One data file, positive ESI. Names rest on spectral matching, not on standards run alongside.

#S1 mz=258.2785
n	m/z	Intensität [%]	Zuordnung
1	41.0384	2	C3H5+
2	55.0550	1	C4H7+
3	57.0694	13	C4H9+
4	71.0857	13	C5H11+
5	83.0842	1
6	85.1001	9	C6H13+
7	258.2784	100	C16H36NO+ precursor
Interpretation: Ion formula C16H36NO+; adduct and structure open. (p = 1.00). tR 7.2 min.

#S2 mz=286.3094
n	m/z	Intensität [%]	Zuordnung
1	41.0381	11	C3H5+
2	43.0533	57	C3H7+
3	57.0691	100	C4H9+
4	69.0694	9	C5H9+
5	71.0853	7	C5H11+
Interpretation: Ion formula C18H40NO+; adduct and structure open. (p = 0.93). tR 7.3 min.

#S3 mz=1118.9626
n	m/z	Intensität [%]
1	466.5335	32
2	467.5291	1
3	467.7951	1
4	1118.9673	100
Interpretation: No annotation. tR 7.2 min.

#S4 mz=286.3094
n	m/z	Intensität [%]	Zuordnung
1	41.0374	15
2	43.0533	100	C3H7+
3	57.0694	65	C4H9+
4	71.0852	10	C5H11+
Interpretation: Ion formula C18H40NO+; adduct and structure open. (p = 0.93). tR 7.2 min.

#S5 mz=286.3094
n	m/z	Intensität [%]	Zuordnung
1	41.0385	26	C3H5+
2	43.0532	73	C3H7+
3	57.0694	100	C4H9+
4	58.0737	3
Interpretation: Ion formula C18H40NO+; adduct and structure open. (p = 0.93). tR 7.4 min.

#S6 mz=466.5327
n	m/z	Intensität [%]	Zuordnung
1	41.0381	4
2	43.0533	48	C3H7+
3	57.0695	100	C4H9+
4	71.0852	36	C5H11+
5	85.1003	17	C6H13+
6	242.2838	6	C16H36N+
7	466.5340	86	C32H68N+ precursor
Interpretation: Ion formula C32H68N+; adduct and structure open. Likely class: Organonitrogen compounds. (p = 1.00). tR 7.3 min.

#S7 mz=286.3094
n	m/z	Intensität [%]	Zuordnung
1	41.0383	3
2	43.0530	34
3	55.0535	7	C4H7+
4	57.0693	100	C4H9+
5	69.0694	4
6	71.0855	50	C5H11+
7	83.0847	9	C6H11+
8	85.1004	60	C6H13+
9	286.3088	23	C18H40NO+ precursor
Interpretation: Ion formula C18H40NO+; adduct and structure open. (p = 1.00). tR 7.3 min.

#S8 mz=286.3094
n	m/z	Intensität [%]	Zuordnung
1	43.0530	5
2	57.0695	100	C4H9+
3	70.0785	3
4	71.0845	30	C5H11+
5	85.1000	43	C6H13+
6	86.0906	4
7	97.1008	8	C7H13+
8	286.3084	24	C18H40NO+ precursor
Interpretation: Ion formula C18H40NO+; adduct and structure open. (p = 1.00). tR 7.4 min.

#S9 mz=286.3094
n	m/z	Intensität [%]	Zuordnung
1	41.0380	4
2	43.0531	26	C3H7+
3	57.0694	100	C4H9+
4	69.0696	5	C5H9+
5	71.0849	34	C5H11+
6	85.1003	26	C6H13+
7	286.3090	17	C18H40NO+ precursor
Interpretation: Ion formula C18H40NO+; adduct and structure open. (p = 1.00). tR 7.2 min.

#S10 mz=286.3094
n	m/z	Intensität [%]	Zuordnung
1	41.0382	29	C3H5+
2	43.0532	100	C3H7+
3	55.0534	9	C4H7+
4	57.0694	63	C4H9+
5	71.0849	6	C5H11+
Interpretation: Ion formula C18H40NO+; adduct and structure open. (p = 0.93). tR 7.2 min.

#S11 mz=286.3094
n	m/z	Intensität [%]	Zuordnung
1	41.0377	22	C3H5+
2	43.0531	88	C3H7+
3	55.0536	18	C4H7+
4	57.0693	100	C4H9+
5	71.0842	35
Interpretation: Ion formula C18H40NO+; adduct and structure open. (p = 0.93). tR 7.3 min.

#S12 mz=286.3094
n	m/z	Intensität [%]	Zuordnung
1	41.0376	39	C3H5+
2	43.0531	99	C3H7+
3	57.0694	100	C4H9+
4	71.0846	11	C5H11+
Interpretation: Ion formula C18H40NO+; adduct and structure open. (p = 0.93). tR 7.2 min.

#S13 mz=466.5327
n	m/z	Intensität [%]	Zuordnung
1	41.0381	4	C3H5+
2	43.0533	53	C3H7+
3	57.0695	100	C4H9+
4	71.0852	36	C5H11+
5	85.1003	16	C6H13+
6	242.2834	4
7	466.5345	92	C32H68N+ precursor
Interpretation: Ion formula C32H68N+; adduct and structure open. Likely class: Organonitrogen compounds. (p = 1.00). tR 7.3 min.

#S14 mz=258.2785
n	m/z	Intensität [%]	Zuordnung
1	41.0389	9	C3H5+
2	43.0533	66	C3H7+
3	57.0696	100	C4H9+
4	71.0854	75	C5H11+
5	83.0875	4
6	85.1003	34	C6H13+
7	258.2780	9	C16H36NO+ precursor
Interpretation: Ion formula C16H36NO+; adduct and structure open. (p = 0.99). tR 7.2 min.

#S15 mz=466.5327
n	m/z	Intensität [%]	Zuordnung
1	41.0379	4	C3H5+
2	43.0533	65	C3H7+
3	57.0695	97	C4H9+
4	71.0852	38	C5H11+
5	85.1003	16	C6H13+
6	242.2835	8	C16H36N+
7	466.5344	100	C32H68N+ precursor
Interpretation: Ion formula C32H68N+; adduct and structure open. Likely class: Organonitrogen compounds. (p = 1.00). tR 7.2 min.

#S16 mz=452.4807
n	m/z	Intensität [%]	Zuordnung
1	57.0694	6	C4H9+
2	142.1583	18	C9H20N+
3	184.1691	17	C11H22NO+
4	452.4823	100	C30H62NO+ precursor
Interpretation: Ion formula C30H62NO+; adduct and structure open. (p = 0.98). tR 7.4 min.
Chance of each structure for C30H61NO [M+H]+: 1-[bis(2-methylpropyl)amino]docosan-3-one, CCCCCCCCCCCCCCCCCCCC(=O)CCN(CC(C)C)CC(C)C, p=30%; not listed, p=70%

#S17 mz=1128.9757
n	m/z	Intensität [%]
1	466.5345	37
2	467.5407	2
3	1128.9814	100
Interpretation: No confident match or formula. tR 7.5 min.

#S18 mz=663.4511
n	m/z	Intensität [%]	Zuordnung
1	439.2040	5	C26H32O4P+
2	495.2685	15	C30H40O4P+
3	551.3279	60	C34H48O4P+
4	552.3333	5
5	607.3908	100	C38H56O4P+ loss of C4H8
6	608.3921	12
7	663.4532	87	C42H64O4P+ precursor
Interpretation: Tentative: Tris(2,4-di-tert-butylphenyl)phosphate (C42H63O4P, [M+H]+), CC(C)(C)c1ccc(OP(=O)(Oc2ccc(C(C)(C)C)cc2C(C)(C)C)Oc2ccc(C(C)(C)C)cc2C(C)(C)C)c(C(C)(C)C)c1, or a close isomer. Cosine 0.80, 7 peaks. tR 7.5 min.

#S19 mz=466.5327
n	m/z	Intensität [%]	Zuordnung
1	41.0383	7	C3H5+
2	43.0532	61	C3H7+
3	57.0694	100	C4H9+
4	71.0850	32	C5H11+
5	85.1002	20	C6H13+
6	214.2518	4
7	242.2835	8	C16H36N+
8	466.5338	94	C32H68N+ precursor
Interpretation: Ion formula C32H68N+; adduct and structure open. Likely class: Organonitrogen compounds. (p = 1.00). tR 7.3 min.

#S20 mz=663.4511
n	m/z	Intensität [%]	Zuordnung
1	327.0735	1
2	495.2618	1	C30H40O4P+
3	551.3262	3	C34H48O4P+
4	552.3266	1
5	607.3914	16	C38H56O4P+ loss of C4H8
6	608.3875	2
7	663.4532	100	C42H64O4P+ precursor
Interpretation: Ion formula C42H64O4P+; adduct and structure open. Likely class: Organic phosphoric acids and derivatives. (p = 0.92). tR 7.5 min.

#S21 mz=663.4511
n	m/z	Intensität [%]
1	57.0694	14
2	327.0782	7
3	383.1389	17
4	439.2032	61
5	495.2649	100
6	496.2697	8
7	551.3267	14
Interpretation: Unknown. tR 7.5 min.

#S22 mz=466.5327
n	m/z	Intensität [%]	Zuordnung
1	41.0381	5	C3H5+
2	43.0532	59	C3H7+
3	57.0694	98	C4H9+
4	71.0848	26	C5H11+
5	85.1002	12	C6H13+
6	242.2839	9	C16H36N+
7	466.5346	100	C32H68N+ precursor
Interpretation: Ion formula C32H68N+; adduct and structure open. Likely class: Organonitrogen compounds. (p = 1.00). tR 7.4 min.

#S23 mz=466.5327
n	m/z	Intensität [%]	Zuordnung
1	41.0376	6	C3H5+
2	43.0532	52	C3H7+
3	57.0694	82	C4H9+
4	71.0851	33	C5H11+
5	85.1002	15	C6H13+
6	242.2838	7	C16H36N+
7	466.5344	100	C32H68N+ precursor
Interpretation: Ion formula C32H68N+; adduct and structure open. Likely class: Organonitrogen compounds. (p = 1.00). tR 7.4 min.

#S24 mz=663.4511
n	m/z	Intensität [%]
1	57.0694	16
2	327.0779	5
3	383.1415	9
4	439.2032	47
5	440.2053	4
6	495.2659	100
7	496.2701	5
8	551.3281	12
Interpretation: Unknown. tR 7.5 min.

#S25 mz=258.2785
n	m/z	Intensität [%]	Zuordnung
1	43.0530	96
2	57.0694	100	C4H9+
3	71.0849	77	C5H11+
4	85.1006	32	C6H13+
5	185.9891	5
6	258.2796	38	C16H36NO+ precursor
Interpretation: Ion formula C16H36NO+; adduct and structure open. (p = 0.99). tR 7.2 min.

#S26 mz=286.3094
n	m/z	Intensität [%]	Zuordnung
1	41.0384	5	C3H5+
2	43.0532	47	C3H7+
3	57.0695	100	C4H9+
4	69.0699	5	C5H9+
5	71.0851	73	C5H11+
6	85.1003	47	C6H13+
7	99.1162	3
8	286.3094	38	C18H40NO+ precursor
Interpretation: Ion formula C18H40NO+; adduct and structure open. (p = 1.00). tR 7.2 min.

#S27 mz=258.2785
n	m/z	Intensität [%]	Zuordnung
1	43.0549	11	C3H7+
2	57.0696	19	C4H9+
3	71.0848	21	C5H11+
4	85.1000	3	C6H13+
5	258.2791	100	C16H36NO+ precursor
Interpretation: Ion formula C16H36NO+; adduct and structure open. (p = 0.99). tR 7.2 min.

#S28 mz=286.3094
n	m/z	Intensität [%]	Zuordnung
1	43.0532	21	C3H7+
2	57.0694	100	C4H9+
3	69.0696	5	C5H9+
4	71.0853	38	C5H11+
5	85.1002	18	C6H13+
6	286.3102	14	C18H40NO+ precursor
Interpretation: Ion formula C18H40NO+; adduct and structure open. (p = 1.00). tR 7.3 min.

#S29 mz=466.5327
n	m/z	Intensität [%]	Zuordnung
1	41.0381	8	C3H5+
2	43.0531	51	C3H7+
3	55.0536	5	C4H7+
4	57.0692	96	C4H9+
5	71.0847	42	C5H11+
6	85.1001	22	C6H13+
7	242.2838	7	C16H36N+
8	466.5346	100	C32H68N+ precursor
Interpretation: Ion formula C32H68N+; adduct and structure open. Likely class: Organonitrogen compounds. (p = 1.00). tR 7.4 min.

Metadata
Sample origin: Phaeobacter piscinae
Mass spectrometer: 6540 Q-TOF LC/MS
Study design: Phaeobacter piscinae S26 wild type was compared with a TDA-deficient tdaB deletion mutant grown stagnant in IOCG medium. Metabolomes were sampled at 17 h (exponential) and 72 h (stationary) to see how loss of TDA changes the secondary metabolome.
Run details: genotype: wild type; time: 72 h; strain: S26; genome: PRJNA266107
Study: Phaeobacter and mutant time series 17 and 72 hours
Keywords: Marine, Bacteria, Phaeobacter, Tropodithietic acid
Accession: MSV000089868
